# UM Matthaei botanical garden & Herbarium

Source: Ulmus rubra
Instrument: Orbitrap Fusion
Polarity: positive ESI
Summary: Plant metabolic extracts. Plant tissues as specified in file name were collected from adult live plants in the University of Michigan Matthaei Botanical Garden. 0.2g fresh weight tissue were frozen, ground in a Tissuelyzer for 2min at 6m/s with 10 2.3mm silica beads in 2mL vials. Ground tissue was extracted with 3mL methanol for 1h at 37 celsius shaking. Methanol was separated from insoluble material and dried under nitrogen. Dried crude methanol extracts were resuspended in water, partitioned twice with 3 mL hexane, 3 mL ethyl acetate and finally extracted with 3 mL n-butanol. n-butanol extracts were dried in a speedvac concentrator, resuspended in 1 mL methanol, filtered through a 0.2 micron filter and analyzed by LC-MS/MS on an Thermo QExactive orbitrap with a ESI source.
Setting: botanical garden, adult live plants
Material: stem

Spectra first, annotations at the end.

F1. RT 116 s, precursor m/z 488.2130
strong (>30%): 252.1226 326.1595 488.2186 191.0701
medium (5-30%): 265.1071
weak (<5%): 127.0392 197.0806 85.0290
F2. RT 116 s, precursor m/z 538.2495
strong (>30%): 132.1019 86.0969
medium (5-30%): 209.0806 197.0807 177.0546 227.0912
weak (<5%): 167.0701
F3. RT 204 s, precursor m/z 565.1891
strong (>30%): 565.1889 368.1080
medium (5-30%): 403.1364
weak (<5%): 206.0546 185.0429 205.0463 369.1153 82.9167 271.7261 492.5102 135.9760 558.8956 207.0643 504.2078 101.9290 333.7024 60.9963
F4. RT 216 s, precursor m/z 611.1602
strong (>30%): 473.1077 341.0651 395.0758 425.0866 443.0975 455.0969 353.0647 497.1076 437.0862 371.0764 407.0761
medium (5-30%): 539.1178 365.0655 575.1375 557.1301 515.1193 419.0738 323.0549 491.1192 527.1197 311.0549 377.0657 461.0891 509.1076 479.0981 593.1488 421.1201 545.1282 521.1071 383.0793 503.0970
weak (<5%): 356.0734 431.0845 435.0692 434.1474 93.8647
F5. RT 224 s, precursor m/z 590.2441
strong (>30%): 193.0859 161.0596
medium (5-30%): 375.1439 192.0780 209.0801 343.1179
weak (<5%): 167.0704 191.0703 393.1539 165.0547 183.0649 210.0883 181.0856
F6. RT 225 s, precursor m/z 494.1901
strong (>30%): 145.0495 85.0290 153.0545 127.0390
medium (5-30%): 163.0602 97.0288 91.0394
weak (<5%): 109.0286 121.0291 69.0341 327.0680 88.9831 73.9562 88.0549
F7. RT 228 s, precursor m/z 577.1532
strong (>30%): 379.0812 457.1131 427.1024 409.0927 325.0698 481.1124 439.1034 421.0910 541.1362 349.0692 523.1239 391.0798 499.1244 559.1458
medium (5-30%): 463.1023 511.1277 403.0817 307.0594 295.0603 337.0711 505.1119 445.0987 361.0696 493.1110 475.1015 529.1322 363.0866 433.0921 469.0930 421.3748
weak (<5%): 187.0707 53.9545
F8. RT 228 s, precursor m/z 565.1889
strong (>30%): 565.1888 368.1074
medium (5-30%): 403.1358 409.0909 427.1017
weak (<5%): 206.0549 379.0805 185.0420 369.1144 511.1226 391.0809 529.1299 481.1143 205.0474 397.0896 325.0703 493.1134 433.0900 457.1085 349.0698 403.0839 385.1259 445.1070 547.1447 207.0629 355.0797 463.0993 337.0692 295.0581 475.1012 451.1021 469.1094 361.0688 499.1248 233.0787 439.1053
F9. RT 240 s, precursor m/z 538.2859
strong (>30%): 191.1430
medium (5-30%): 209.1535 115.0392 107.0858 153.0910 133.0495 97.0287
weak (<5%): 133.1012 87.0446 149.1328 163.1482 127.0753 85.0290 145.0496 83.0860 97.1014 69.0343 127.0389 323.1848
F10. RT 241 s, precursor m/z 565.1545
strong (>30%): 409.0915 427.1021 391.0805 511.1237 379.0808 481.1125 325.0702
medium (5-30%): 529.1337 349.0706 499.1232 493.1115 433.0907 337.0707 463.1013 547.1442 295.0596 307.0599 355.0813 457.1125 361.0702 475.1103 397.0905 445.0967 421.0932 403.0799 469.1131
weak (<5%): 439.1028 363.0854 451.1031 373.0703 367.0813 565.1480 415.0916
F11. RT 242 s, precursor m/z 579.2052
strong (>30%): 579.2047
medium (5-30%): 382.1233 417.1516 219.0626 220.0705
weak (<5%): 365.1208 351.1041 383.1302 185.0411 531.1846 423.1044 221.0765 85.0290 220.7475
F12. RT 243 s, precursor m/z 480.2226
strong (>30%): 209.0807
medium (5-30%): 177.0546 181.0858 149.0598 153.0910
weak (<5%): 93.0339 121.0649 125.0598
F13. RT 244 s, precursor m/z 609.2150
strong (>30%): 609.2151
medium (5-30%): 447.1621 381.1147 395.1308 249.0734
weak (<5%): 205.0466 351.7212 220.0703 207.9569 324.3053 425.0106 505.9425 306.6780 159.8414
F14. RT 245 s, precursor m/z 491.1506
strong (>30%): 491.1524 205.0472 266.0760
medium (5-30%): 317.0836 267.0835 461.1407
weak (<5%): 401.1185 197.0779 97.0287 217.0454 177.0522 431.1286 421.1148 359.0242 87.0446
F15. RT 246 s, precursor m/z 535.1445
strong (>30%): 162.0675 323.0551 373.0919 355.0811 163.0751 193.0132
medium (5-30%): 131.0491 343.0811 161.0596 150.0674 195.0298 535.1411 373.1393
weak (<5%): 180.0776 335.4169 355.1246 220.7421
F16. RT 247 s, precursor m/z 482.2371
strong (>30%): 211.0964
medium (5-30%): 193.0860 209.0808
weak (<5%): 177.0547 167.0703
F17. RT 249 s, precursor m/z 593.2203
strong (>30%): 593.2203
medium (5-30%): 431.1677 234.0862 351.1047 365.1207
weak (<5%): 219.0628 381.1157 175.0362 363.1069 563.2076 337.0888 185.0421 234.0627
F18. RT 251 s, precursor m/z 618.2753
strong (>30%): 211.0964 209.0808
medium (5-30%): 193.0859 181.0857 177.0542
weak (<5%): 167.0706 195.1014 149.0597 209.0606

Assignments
F1 (488.2130): The ion is best explained as C22H34NO11+.
Peaks: 191.0701 C11H11O3+; 252.1226 C13H18NO4+; 265.1071 C14H17O5+; 326.1595 C16H24NO6+ loss of C6H10O5; 488.2186 C22H34NO11+ precursor
F2 (538.2495): Best ion formula, uncertain: C23H40NO13+.
Peaks: 86.0969 C5H12N+; 132.1019 C6H14NO2+; 177.0546 C10H9O3+; 197.0807 C10H13O4+; 209.0806 C11H13O4+; 227.0912 C11H15O5+
F3 (565.1891): Likely formula C25H34O13 ([M+Na]+, ion C25H34NaO13+).
Ranked candidates for C25H34O13 [M+Na]+: COc1cc(C(O)C(CO)Oc2c(O)cc(CCCO)cc2OC2OC(CO)C(O)C(O)C2O)ccc1O 13%; not listed 87%
Peaks: 185.0429 C6H10NaO5+; 205.0463 C9H10NaO4+; 206.0546 C9H11NaO4+•; 207.0643 C11H11O4+; 368.1080 C15H21NaO9+•; 369.1153 C15H22NaO9+ loss of C10H12O4; 403.1364 C19H24NaO8+ loss of C6H10O5; 565.1889 C25H34NaO13+ precursor
F4 (611.1602): Composition C27H31O16+; not identified further.
Peaks: 311.0549 C17H11O6+; 323.0549 C18H11O6+; 341.0651 C18H13O7+; 353.0647 C19H13O7+; 371.0764 C19H15O8+; 443.0975 C22H19O10+ loss of C5H12O6; 461.0891 C25H17O9+ loss of C2H14O7; 473.1077 C23H21O11+ loss of C4H10O5; 479.0981 C25H19O10+ loss of C2H12O6; 491.1192 C23H23O12+ loss of C4H8O4; 497.1076 C25H21O11+ loss of C2H10O5; 509.1076 C26H21O11+ loss of CH10O5; 515.1193 C25H23O12+ loss of C2H8O4; 521.1071 C27H21O11+ loss of H10O5; 527.1197 C26H23O12+ loss of CH8O4; 539.1178 C27H23O12+ loss of H8O4; 545.1282 C26H25O13+ loss of CH6O3; 557.1301 C27H25O13+ loss of 3 H2O; 575.1375 C27H27O14+ loss of 2 H2O; 593.1488 C27H29O15+ loss of H2O
F5 (590.2441): Likely formula C26H36O14 ([M+NH4]+, ion C26H40NO14+). Confidence 0.92.
Ranked candidates for C26H36O14 [M+NH4]+: COc1cc(C(OC2OC(CO)C(O)C(O)C2O)C(CO)Oc2c(OC)cc(CO)cc2OC)cc(OC)c1O (in silico) 9%; COc1cc(C(O)C(CO)Oc2c(OC)cc(COC3OC(CO)C(O)C(O)C3O)cc2OC)cc(OC)c1O (in silico) 6%; not listed 85%
Peaks: 161.0596 C10H9O2+; 167.0704 C9H11O3+; 191.0703 C11H11O3+; 192.0780 C11H12O3+•; 193.0859 C11H13O3+; 209.0801 C11H13O4+
F6 (494.1901): Likely formula C20H28O13 ([M+NH4]+, ion C20H32NO13+).
Ranked candidates for C20H28O13 [M+NH4]+: COC(=O)c1ccc(OC2OC(CO)C(O)C(O)C2OC2OC(CO)C(O)C(O)C2O)cc1 9%; COC(=O)c1ccc(OC2OC(CO)C(OC3OC(CO)C(O)C(O)C3O)C(O)C2O)cc1 7%; COC(=O)c1ccccc1OC1OC(COC2OC(CO)C(O)C(O)C2O)C(O)C(O)C1O (in silico) 7%; COC(=O)c1ccccc1OC1OC(CO)C(O)C(O)C1OC1OC(CO)C(O)C(O)C1O 4%; COC(=O)c1ccccc1OC1OC(CO)C(OC2OC(CO)C(O)C(O)C2O)C(O)C1O 3%; not listed 70%
Peaks: 69.0341 C4H5O+; 85.0290 C4H5O2+; 91.0394 C3H7O3+; 97.0288 C5H5O2+; 109.0286 C6H5O2+; 121.0291 C7H5O2+; 127.0390 C6H7O3+; 145.0495 C6H9O4+; 153.0545 C8H9O3+; 163.0602 C6H11O5+
F7 (577.1532): Composition C27H29O14+; not identified further.
Ranked candidates for C27H30O15 [M+H-H2O]+: Vicenin 2, O=c1cc(-c2ccc(O)cc2)oc2c(C3OC(CO)C(O)C(O)C3O)c(O)c(C3OC(CO)C(O)C(O)C3O)c(O)c12 20%; O=c1c(-c2ccc(O)cc2)coc2c(C3OC(CO)C(O)C(O)C3O)c(O)c(C3OC(CO)C(O)C(O)C3O)c(O)c12 6%; not listed 74%
Peaks: 295.0603 C17H11O5+; 307.0594 C18H11O5+; 325.0698 C18H13O6+; 337.0711 C19H13O6+; 349.0692 C20H13O6+; 363.0866 C21H15O6+; 379.0812 C21H15O7+ loss of C6H14O7; 409.0927 C22H17O8+ loss of C5H12O6; 427.1024 C22H19O9+ loss of C5H10O5; 433.0921 C24H17O8+ loss of C3H12O6; 439.1034 C23H19O9+ loss of C4H10O5; 445.0987 C18H21O13+ loss of C9H8O; 457.1131 C23H21O10+ loss of C4H8O4; 463.1023 C25H19O9+ loss of C2H10O5; 475.1015 C26H19O9+ loss of CH10O5; 481.1124 C25H21O10+ loss of C2H8O4; 493.1110 C26H21O10+ loss of CH8O4; 499.1244 C25H23O11+ loss of C2H6O3; 505.1119 C27H21O10+ loss of H8O4; 523.1239 C27H23O11+ loss of 3 H2O; 529.1322 C26H25O12+ loss of CH4O2; 541.1362 C27H25O12+ loss of 2 H2O; 559.1458 C27H27O13+ loss of H2O
F8 (565.1889): Likely formula C25H34O13 ([M+Na]+, ion C25H34NaO13+). Confidence 0.98.
Ranked candidates for C25H34O13 [M+Na]+: COc1cc(C(O)C(CO)Oc2c(O)cc(CCCO)cc2OC2OC(CO)C(O)C(O)C2O)ccc1O 24%; not listed 76%
Peaks: 185.0420 C6H10NaO5+; 205.0474 C9H10NaO4+; 206.0549 C9H11NaO4+•; 325.0703 C16H14NaO6+; 368.1074 C15H21NaO9+•; 369.1144 C15H22NaO9+ loss of C10H12O4; 385.1259 C19H22NaO7+ loss of C6H12O6; 403.0839 C14H20NaO12+ loss of C11H14O; 403.1358 C19H24NaO8+ loss of C6H10O5; 409.0909 C22H17O8+ loss of C3H17NaO5; 427.1017 C22H19O9+ loss of C3H15NaO4; 565.1888 C25H34NaO13+ precursor
F9 (538.2859): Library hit: CC(C=CC1(O)C(C)CC(=O)CC1(C)C)OC1OC(COC2OCC(O)C(O)C2O)C(O)C(O)C1O; C24H40O12; [M+NH4]+. No standard was run, so an isomer is possible.
Peaks: 97.0287 C5H5O2+; 107.0858 C8H11+; 115.0392 C5H7O3+; 127.0753 C7H11O2+; 133.0495 C5H9O4+; 149.1328 C11H17+; 153.0910 C9H13O2+; 191.1430 C13H19O+; 209.1535 C13H21O2+
F10 (565.1545): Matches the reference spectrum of Isoschaftoside. Formula C26H28O14, ion [M+H]+, structure O=c1cc(-c2ccc(O)cc2)oc2c(C3OC(CO)C(O)C(O)C3O)c(O)c(C3OCC(O)C(O)C3O)c(O)c12. The spectrum does not separate it from Schaftoside (O=c1cc(-c2ccc(O)cc2)oc2c(C3OCC(O)C(O)C3O)c(O)c(C3OC(CO)C(O)C(O)C3O)c(O)c12). (Phenylpropanoids and polyketides / Flavonoids).
Peaks: 295.0596 C17H11O5+; 307.0599 C18H11O5+; 325.0702 C18H13O6+; 337.0707 C19H13O6+; 355.0813 C19H15O7+; 367.0813 C20H15O7+ loss of C6H14O7; 397.0905 C21H17O8+ loss of C5H12O6; 403.0799 C23H15O7+ loss of C3H14O7; 421.0932 C23H17O8+ loss of C3H12O6; 427.1021 C22H19O9+ loss of C4H10O5; 433.0907 C24H17O8+ loss of C2H12O6; 439.1028 C23H19O9+ loss of C3H10O5; 445.0967 C18H21O13+ loss of C8H8O; 451.1031 C24H19O9+ loss of C2H10O5; 457.1125 C23H21O10+ loss of C3H8O4; 463.1013 C25H19O9+ loss of CH10O5; 469.1131 C24H21O10+ loss of C2H8O4; 481.1125 C25H21O10+ loss of CH8O4; 493.1115 C26H21O10+ loss of H8O4; 499.1232 C25H23O11+ loss of CH6O3; 511.1237 C26H23O11+ loss of 3 H2O; 529.1337 C26H25O12+ loss of 2 H2O
F11 (579.2052): Likely formula C26H36O13 ([M+Na]+, ion C26H36NaO13+). Class: Lignan glycosides.
Peaks: 219.0626 C10H12NaO4+; 220.0705 C10H13NaO4+•; 351.1041 C15H20NaO8+; 365.1208 C16H22NaO8+; 382.1233 C16H23NaO9+•; 383.1302 C16H24NaO9+ loss of C10H12O4; 417.1516 C20H26NaO8+ loss of C6H10O5; 531.1846 C25H32NaO11+ loss of CH4O2; 579.2047 C26H36NaO13+ precursor
F12 (480.2226): Likely formula C24H30O9 ([M+NH4]+, ion C24H34NO9+). Confidence 0.96.
Peaks: 149.0598 C9H9O2+; 153.0910 C9H13O2+; 177.0546 C10H9O3+; 181.0858 C10H13O3+; 209.0807 C11H13O4+
F13 (609.2150): Likely formula C27H38O14 ([M+Na]+, ion C27H38NaO14+). Confidence 0.96.
Peaks: 205.0466 C9H10NaO4+; 220.0703 C10H13NaO4+•; 249.0734 C11H14NaO5+; 381.1147 C16H22NaO9+; 395.1308 C17H24NaO9+; 447.1621 C21H28NaO9+ loss of C6H10O5; 609.2151 C27H38NaO14+ precursor
F14 (491.1506): Likely formula C22H28O11 ([M+Na]+, ion C22H28NaO11+). Confidence 0.96.
Ranked candidates for C22H28O11 [M+Na]+: COc1cc(C(=O)C(CO)Oc2c(OC)cc(C(O)C(O)CO)cc2OC)cc(OC)c1O (in silico) 19%; not listed 81%
Peaks: 205.0472 C9H10NaO4+; 266.0760 C11H15NaO6+•; 267.0835 C11H16NaO6+; 317.0836 C11H18NaO9+ loss of C11H10O2; 461.1407 C21H26NaO10+ loss of CH2O; 491.1524 C22H28NaO11+ precursor
F15 (535.1445): Likely formula C25H26O13 ([M+H]+, ion C25H27O13+). Class: Coumarinolignans. Confidence 0.99.
Peaks: 131.0491 C9H7O+; 161.0596 C10H9O2+; 162.0675 C10H10O2+•; 163.0751 C10H11O2+; 193.0132 C9H5O5+; 195.0298 C9H7O5+; 323.0551 C18H11O6+; 343.0811 C18H15O7+ loss of C7H12O6; 355.0811 C19H15O7+ loss of C6H12O6; 373.0919 C19H17O8+ loss of C6H10O5; 535.1411 C25H27O13+ precursor
F16 (482.2371): Likely formula C24H32O9 ([M+NH4]+, ion C24H36NO9+). Confidence 0.99.
Peaks: 193.0860 C11H13O3+; 209.0808 C11H13O4+; 211.0964 C11H15O4+
F17 (593.2203): Likely formula C27H38O13 ([M+Na]+, ion C27H38NaO13+). Class: Lignan glycosides.
Ranked candidates for C27H38O13 [M+Na]+: COc1cc(C(O)C(CO)Oc2c(OC)cc(CCCO)cc2OC)ccc1OC1OC(CO)C(O)C(O)C1O 43%; not listed 57%
Peaks: 175.0362 C8H8NaO3+; 185.0421 C6H10NaO5+; 219.0628 C10H12NaO4+; 234.0862 C11H15NaO4+•; 337.0888 C14H18NaO8+; 351.1047 C15H20NaO8+; 365.1207 C16H22NaO8+; 381.1157 C16H22NaO9+; 431.1677 C21H28NaO8+ loss of C6H10O5; 563.2076 C26H36NaO12+ loss of CH2O; 593.2203 C27H38NaO13+ precursor
F18 (618.2753): Likely formula C28H40O14 ([M+NH4]+, ion C28H44NO14+). Confidence 1.00.
Ranked candidates for C28H40O14 [M+NH4]+: COc1cc(C(OC2OC(CO)C(O)C(O)C2O)C(CO)Oc2c(OC)cc(CCCO)cc2OC)cc(OC)c1O (in silico) 6%; COc1cc(CCCO)cc(OC)c1OC(CO)C(O)c1cc(OC)c(OC2OC(CO)C(O)C(O)C2O)c(OC)c1 (in silico) 4%; COc1cc(C(O)C(COC2OC(CO)C(O)C(O)C2O)Oc2c(OC)cc(CCCO)cc2OC)cc(OC)c1O (in silico) 3%; not listed 87%
Peaks: 177.0542 C10H9O3+; 181.0857 C10H13O3+; 193.0859 C11H13O3+; 209.0808 C11H13O4+; 211.0964 C11H15O4+
